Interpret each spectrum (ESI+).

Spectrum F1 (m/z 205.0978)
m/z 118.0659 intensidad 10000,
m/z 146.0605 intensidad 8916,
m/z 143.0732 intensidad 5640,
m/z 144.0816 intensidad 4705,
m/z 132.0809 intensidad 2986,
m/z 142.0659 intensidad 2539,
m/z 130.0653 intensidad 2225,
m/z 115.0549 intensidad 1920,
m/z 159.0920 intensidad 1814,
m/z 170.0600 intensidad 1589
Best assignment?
[M+H]+ of Tryptophan (C11H12N2O2); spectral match. NC(Cc1c[nH]c2ccccc12)C(=O)O. Compound class: Organoheterocyclic compounds / Indoles and derivatives. Elutes at 58 s.
Peak formulas, by exact mass: m/z 115.0549 C9H7+ (C2H6N2O2 lost) | m/z 118.0659 C8H8N+ from *c1c[nH]c2ccccc12 | m/z 130.0653 C9H8N+ indolylmethyl (quinolinium) | m/z 132.0809 C9H10N+ from *Cc1c[nH]c2ccccc12 | m/z 142.0659 C10H8N+ (CH5NO2 lost) | m/z 143.0732 C10H9N+• | m/z 144.0816 C10H10N+ (CH3NO2 lost) | m/z 146.0605 C9H8NO+ (C2H5NO lost) | m/z 159.0920 C10H11N2+ tryptophan immonium | m/z 170.0600 C11H8NO+ (H2O + NH3 lost)

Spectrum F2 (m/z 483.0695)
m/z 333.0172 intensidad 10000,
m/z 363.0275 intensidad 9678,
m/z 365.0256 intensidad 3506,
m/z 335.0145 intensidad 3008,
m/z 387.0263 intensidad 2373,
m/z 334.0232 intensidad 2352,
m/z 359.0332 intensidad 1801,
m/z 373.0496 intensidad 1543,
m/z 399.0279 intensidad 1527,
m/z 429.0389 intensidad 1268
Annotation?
Ion C21H20ClO11+, likely [M+H]+ of C21H19ClO11; structure open. Elutes at 238 s.
Peak formulas, by exact mass: m/z 333.0172 C16H10ClO6+ (C5H10O5 lost) | m/z 359.0332 C18H12ClO6+ (C3H8O5 lost) | m/z 363.0275 C17H12ClO7+ (C4H8O4 lost) | m/z 373.0496 C19H14ClO6+ (C2H6O5 lost) | m/z 387.0263 C19H12ClO7+ (C2H8O4 lost) | m/z 399.0279 C20H12ClO7+ (CH8O4 lost) | m/z 429.0389 C21H14ClO8+ (3 H2O lost)

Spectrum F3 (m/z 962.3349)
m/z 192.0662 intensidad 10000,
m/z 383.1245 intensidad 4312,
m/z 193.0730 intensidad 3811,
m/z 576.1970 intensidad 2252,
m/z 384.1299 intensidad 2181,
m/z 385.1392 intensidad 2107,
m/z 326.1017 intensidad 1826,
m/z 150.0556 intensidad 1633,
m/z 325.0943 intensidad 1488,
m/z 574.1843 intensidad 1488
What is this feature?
No annotation. Elutes at 303 s.

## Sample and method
Source given for the study: food metagenome
Mass spectrometer: maXis
Preparation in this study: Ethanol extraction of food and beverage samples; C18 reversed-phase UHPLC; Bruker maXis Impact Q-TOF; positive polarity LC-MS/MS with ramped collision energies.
Extract: ethanol
Material: food and beverage
Method: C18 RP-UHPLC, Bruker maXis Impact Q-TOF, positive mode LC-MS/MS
Data set: Global Foodomics dataset 3500
Keywords: food
